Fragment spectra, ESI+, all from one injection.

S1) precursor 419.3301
m/z 81.070 = 0.43 [C6H9+]; 93.071 = 0.30 [C7H9+]; 95.086 = 0.55 [C7H11+]; 105.070 = 0.30 [C8H9+]; 107.086 = 0.44 [C8H11+]; 109.102 = 0.46 [C8H13+]; 119.085 = 0.40 [C9H11+]; 121.101 = 0.32; 133.101 = 0.35; 145.101 = 0.32; 147.117 = 0.27 [C11H15+]; 157.101 = 0.31 [C12H13+]; 159.117 = 0.35; 173.133 = 0.25 [C13H17+]; 187.148 = 0.25 [C14H19+]; 197.132 = 0.28 [C15H17+]; 199.148 = 0.44 [C15H19+]; 201.164 = 0.24 [C15H21+]; 211.148 = 0.29 [C16H19+]; 267.211 = 0.26 [C20H27+ (loss of C10H16O)]; 401.318 = 0.26; 419.331 = 1.00 [C30H43O+ precursor]
Annotation: Ion formula probably C30H43O+. Confidence 0.76. Elutes at 10.8 min.

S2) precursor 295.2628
m/z 79.055 = 0.13 [C6H7+]; 81.070 = 0.86 [C6H9+]; 83.086 = 0.26 [C6H11+]; 85.065 = 0.12 [C5H9O+]; 93.070 = 0.57 [C7H9+]; 95.086 = 1.00 [C7H11+]; 105.070 = 0.17 [C8H9+ (loss of C11H26O2)]; 107.086 = 0.35 [C8H11+ (loss of C11H24O2)]; 109.102 = 0.45 [C8H13+ (loss of C11H22O2)]; 119.086 = 0.18 [C9H11+ (loss of C10H24O2)]; 121.101 = 0.93; 123.117 = 0.33 [C9H15+ (loss of C10H20O2)]; 133.101 = 0.26; 135.117 = 0.47 [C10H15+ (loss of C9H20O2)]; 137.132 = 0.26 [C10H17+ (loss of C9H18O2)]; 147.117 = 0.18 [C11H15+ (loss of C8H20O2)]; 149.133 = 0.13 [C11H17+ (loss of C8H18O2)]; 153.127 = 0.28; 157.101 = 0.10; 173.133 = 0.13; 259.242 = 0.10 [C19H31+ (loss of 2 H2O)]; 277.253 = 0.14 [C19H33O+ (loss of H2O)]
Annotation: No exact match. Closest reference: FA 20:2 ([M+H]+ 309.2788), shifted by -14.0157 (-CH2). (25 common, 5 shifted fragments) Likely C19H34O2, observed as [M+H]+. Probably one CH2 fewer (demethylated form or lower homolog); the site is not known. The scaffold is a hypothesis. Elutes at 10.9 min.

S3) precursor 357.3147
m/z 81.070 = 0.80 [C6H9+]; 83.050 = 0.36 [C5H7O+]; 93.070 = 0.46 [C7H9+]; 95.086 = 1.00 [C7H11+]; 105.070 = 0.44 [C8H9+]; 107.086 = 0.62 [C8H11+]; 109.102 = 1.00 [C8H13+]; 119.086 = 0.60 [C9H11+]; 121.101 = 0.55; 123.117 = 0.38 [C9H15+]; 133.101 = 0.49; 135.117 = 0.33 [C10H15+]; 145.101 = 0.40; 147.117 = 0.46 [C11H15+]; 149.133 = 0.28 [C11H17+]; 157.101 = 0.26 [C12H13+]; 159.117 = 0.52; 161.133 = 0.41 [C12H17+ (loss of C13H24O)]; 173.132 = 0.37 [C13H17+ (loss of C12H24O)]; 187.148 = 0.27 [C14H19+ (loss of C11H22O)]; 339.304 = 0.38; 357.315 = 0.87 [C25H41O+ precursor]
Annotation: Ion formula C25H41O+; adduct and structure open. Confidence 0.99. Elutes at 10.9 min.

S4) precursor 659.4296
m/z 81.071 = 0.07 [C6H9+]; 93.070 = 0.06 [C7H9+]; 105.070 = 0.07 [C8H9+]; 107.086 = 0.09 [C8H11+]; 109.101 = 1.00 [C8H13+]; 119.086 = 0.16 [C9H11+]; 121.101 = 0.07; 131.086 = 0.07 [C10H11+]; 133.101 = 0.08; 135.081 = 0.11; 143.086 = 0.07 [C11H11+]; 145.101 = 0.09; 147.080 = 0.13 [C10H11O+]; 149.096 = 0.12 [C10H13O+]; 157.101 = 0.13 [C12H13+]; 159.080 = 0.07 [C11H11O+]; 161.096 = 0.07 [C11H13O+]; 171.117 = 0.07 [C13H15+]; 195.117 = 0.07 [C15H15+]; 197.132 = 0.07 [C15H17+]; 209.132 = 0.06 [C16H17+]; 213.127 = 0.07 [C15H17O+]
Annotation: Neutral formula C42H58O6 ([M+H]+); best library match Fucoxanthin, SMILES CC(=O)OC1CC(C)(C)C(=C=CC(C)=CC=CC(C)=CC=CC=C(C)C=CC=C(C)C(=O)CC23OC2(C)CC(O)CC3(C)C)C(C)(O)C1. (Lipids and lipid-like molecules > Prenol lipids). Elutes at 11.0 min.

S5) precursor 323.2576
m/z 81.071 = 0.08 [C6H9+]; 83.086 = 0.09 [C6H11+]; 85.102 = 0.06 [C6H13+]; 95.086 = 0.10 [C7H11+]; 97.102 = 0.10 [C7H13+]; 107.086 = 0.06 [C8H11+]; 109.102 = 0.14 [C8H13+]; 111.081 = 0.05 [C7H11O+]; 111.117 = 0.09 [C8H15+]; 121.101 = 0.05; 123.081 = 0.07 [C8H11O+]; 123.117 = 0.06 [C9H15+]; 127.076 = 0.06 [C7H11O2+ (loss of C13H24O)]; 137.097 = 0.11 [C9H13O+ (loss of C11H22O2)]; 139.075 = 0.11 [C8H11O2+ (loss of C12H24O)]; 151.076 = 0.07 [C9H11O2+ (loss of C11H24O)]; 151.112 = 0.17 [C10H15O+ (loss of C10H20O2)]; 179.107 = 0.07 [C11H15O2+ (loss of C9H20O)]; 277.253 = 0.80 [C19H33O+ (loss of CH2O2)]; 281.247 = 1.00 [C18H33O2+ (loss of C2H2O)]; 305.247 = 0.07 [C20H33O2+ (loss of H2O)]; 323.259 = 0.07 [C20H35O3+ precursor]
Annotation: Ion formula C20H35O3+; adduct and structure open. Confidence 1.00. Elutes at 11.0 min.

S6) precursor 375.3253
m/z 81.070 = 0.77 [C6H9+]; 83.086 = 0.30 [C6H11+]; 93.070 = 0.43 [C7H9+]; 95.086 = 1.00 [C7H11+]; 97.102 = 0.26 [C7H13+]; 105.070 = 0.27 [C8H9+]; 107.086 = 0.61 [C8H11+]; 109.101 = 0.82 [C8H13+]; 119.086 = 0.35 [C9H11+]; 121.101 = 0.61; 123.117 = 0.40 [C9H15+]; 125.096 = 0.22 [C8H13O+]; 133.101 = 0.36; 135.117 = 0.36 [C10H15+]; 145.101 = 0.22; 147.117 = 0.28 [C11H15+]; 149.133 = 0.29 [C11H17+]; 159.117 = 0.29; 161.132 = 0.29 [C12H17+]; 177.164 = 0.19 [C13H21+ (loss of C12H22O2)]; 233.190 = 0.20 [C16H25O+ (loss of C9H18O)]; 357.315 = 0.25 [C25H41O+ (loss of H2O)]
Annotation: Ion formula C25H43O2+; adduct and structure open. Confidence 1.00. Elutes at 11.0 min.

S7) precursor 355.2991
m/z 81.070 = 0.29 [C6H9+]; 83.050 = 1.00 [C5H7O+]; 93.070 = 0.17 [C7H9+]; 95.086 = 0.33 [C7H11+]; 105.070 = 0.17 [C8H9+]; 107.086 = 0.29 [C8H11+]; 109.101 = 0.32 [C8H13+]; 119.086 = 0.22 [C9H11+]; 121.101 = 0.20; 123.117 = 0.15 [C9H15+]; 131.086 = 0.14 [C10H11+]; 133.101 = 0.24; 135.117 = 0.18 [C10H15+]; 145.101 = 0.22; 147.117 = 0.17 [C11H15+]; 159.116 = 0.25; 161.132 = 0.17 [C12H17+ (loss of C13H22O)]; 173.132 = 0.26 [C13H17+ (loss of C12H22O)]; 187.148 = 0.19 [C14H19+ (loss of C11H20O)]; 201.164 = 0.21 [C15H21+ (loss of C10H18O)]; 257.226 = 0.32 [C19H29+ (loss of C6H10O)]; 355.300 = 0.32 [C25H39O+ precursor]
Annotation: Ion formula C25H39O+; adduct and structure open. Confidence 0.99. Elutes at 11.1 min.

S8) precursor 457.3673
m/z 81.070 = 0.24 [C6H9+]; 93.070 = 0.18 [C7H9+]; 95.086 = 0.33 [C7H11+]; 105.070 = 0.13 [C8H9+]; 107.086 = 0.33 [C8H11+]; 109.065 = 0.12 [C7H9O+]; 109.101 = 0.29 [C8H13+]; 119.086 = 0.18 [C9H11+]; 121.101 = 0.18; 123.117 = 0.12 [C9H15+]; 125.097 = 0.14 [C8H13O+]; 133.101 = 0.22; 135.117 = 0.19 [C10H15+]; 145.101 = 0.15; 147.117 = 0.16 [C11H15+]; 159.117 = 0.18; 161.132 = 0.11 [C12H17+]; 165.091 = 0.11 [C10H13O2+]; 173.133 = 0.14 [C13H17+]; 289.179 = 0.16; 317.247 = 0.30 [C21H33O2+ (loss of C9H16O)]; 457.370 = 1.00 [C30H49O3+ precursor]
Annotation: Ion C30H49O3+, likely [M+H]+ of C30H48O3; structure open. Confidence 0.72. Elutes at 11.2 min.

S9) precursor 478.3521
m/z 83.086 = 0.09 [C6H11+]; 95.086 = 0.06 [C7H11+]; 109.065 = 0.10 [C7H9O+]; 109.101 = 0.06 [C8H13+]; 119.086 = 0.06 [C9H11+]; 133.101 = 0.06; 135.116 = 0.06 [C10H15+]; 151.076 = 0.10 [C9H11O2+]; 169.086 = 1.00 [C9H13O3+]; 175.149 = 0.07 [C13H19+]; 189.164 = 0.10 [C14H21+]; 259.243 = 0.17 [C19H31+]; 276.713 = 0.06; 286.873 = 0.06; 291.195 = 0.07 [C18H27O3+ (loss of C10H21NO2)]; 314.122 = 0.06; 314.154 = 0.07; 397.313 = 0.06; 415.321 = 0.48 [C27H43O3+ (loss of CH5NO2)]; 442.376 = 0.06; 443.316 = 0.23 [C28H43O4+ (loss of H2O + NH3)]; 461.326 = 0.23 [C28H45O5+ (loss of NH3)]
Annotation: Ion formula C28H48NO5+; adduct and structure open. Confidence 0.99. Elutes at 11.3 min.

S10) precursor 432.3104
m/z 81.070 = 0.09 [C6H9+]; 93.070 = 0.10 [C7H9+]; 95.050 = 0.12 [C6H7O+]; 95.086 = 0.10 [C7H11+]; 98.097 = 0.12 [C6H12N+]; 99.081 = 0.08 [C6H11O+]; 107.086 = 0.10 [C8H11+]; 109.102 = 0.24 [C8H13+]; 119.086 = 0.17 [C9H11+]; 121.101 = 0.12; 133.101 = 0.11; 135.117 = 0.11 [C10H15+]; 147.080 = 0.14 [C10H11O+]; 149.132 = 0.16 [C11H17+]; 151.112 = 0.16 [C10H15O+]; 159.117 = 0.09; 161.133 = 0.08 [C12H17+]; 163.112 = 0.08 [C11H15O+]; 192.139 = 0.09 [C12H18NO+]; 396.290 = 0.26 [C26H38NO2+ (loss of 2 H2O)]; 414.300 = 1.00 [C26H40NO3+ (loss of H2O)]; 432.311 = 0.48 [C26H42NO4+ precursor]
Annotation: Ion formula C26H42NO4+; adduct and structure open. Confidence 1.00. Elutes at 11.3 min.

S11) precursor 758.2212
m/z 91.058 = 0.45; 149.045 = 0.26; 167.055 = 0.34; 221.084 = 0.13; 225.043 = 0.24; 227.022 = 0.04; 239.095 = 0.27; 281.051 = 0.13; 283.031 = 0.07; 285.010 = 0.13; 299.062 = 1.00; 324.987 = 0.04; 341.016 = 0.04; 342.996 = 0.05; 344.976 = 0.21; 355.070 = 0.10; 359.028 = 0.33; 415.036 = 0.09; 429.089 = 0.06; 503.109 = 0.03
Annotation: No confident match or formula. Elutes at 11.4 min.

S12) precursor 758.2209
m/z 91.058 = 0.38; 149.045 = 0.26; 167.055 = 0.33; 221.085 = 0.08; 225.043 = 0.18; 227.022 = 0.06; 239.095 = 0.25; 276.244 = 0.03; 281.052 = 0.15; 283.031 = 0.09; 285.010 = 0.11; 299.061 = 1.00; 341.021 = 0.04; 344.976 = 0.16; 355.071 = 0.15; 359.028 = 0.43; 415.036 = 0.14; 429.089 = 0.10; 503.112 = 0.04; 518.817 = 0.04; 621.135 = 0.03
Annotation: Unknown. Elutes at 11.7 min.

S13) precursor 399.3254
m/z 79.055 = 0.03; 81.070 = 0.04 [C6H9+]; 95.086 = 0.06 [C7H11+]; 97.102 = 0.03; 109.102 = 0.04; 111.117 = 0.04; 123.117 = 0.04; 145.102 = 0.07; 173.096 = 0.72 [C12H13O+]; 175.111 = 0.33 [C12H15O+]; 187.112 = 0.06 [C13H15O+]; 191.107 = 1.00 [C12H15O2+]; 199.112 = 0.03; 201.127 = 0.07 [C14H17O+ (loss of C13H26O)]; 213.128 = 0.09 [C15H17O+ (loss of C12H26O)]; 215.143 = 0.06 [C15H19O+ (loss of C12H24O)]; 227.143 = 0.09 [C16H19O+ (loss of C11H24O)]; 231.138 = 0.03; 241.159 = 0.07 [C17H21O+ (loss of C10H22O)]; 314.113 = 0.04; 381.315 = 0.54 [C27H41O+ (loss of H2O)]; 399.326 = 0.41 [C27H43O2+ precursor]
Annotation: Ion C27H43O2+, likely [M+H]+ of C27H42O2; structure open. Class: Steroids and steroid derivatives. Confidence 0.91. Elutes at 11.7 min.
Candidates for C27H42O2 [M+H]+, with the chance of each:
0.44 CC(C)CCCC(C)C1CCC2C3=C(CCC21C)C1(C)CCC(O)CC1=CC3=O
0.06 CC1=C(C=CC2=CCCC3(C)C2CCC3C(C)CCCC(C)C)CC(O)CC1=O
0.50 not listed

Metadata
Source given for the study: environmental samples
MS platform: Q Exactive
Preparation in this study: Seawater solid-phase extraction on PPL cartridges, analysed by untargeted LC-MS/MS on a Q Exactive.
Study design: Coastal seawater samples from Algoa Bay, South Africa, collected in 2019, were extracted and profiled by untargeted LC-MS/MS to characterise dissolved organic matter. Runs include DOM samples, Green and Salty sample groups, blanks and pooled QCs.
Material: coastal sea water DOM
Extract: PPL solid-phase extraction
Study: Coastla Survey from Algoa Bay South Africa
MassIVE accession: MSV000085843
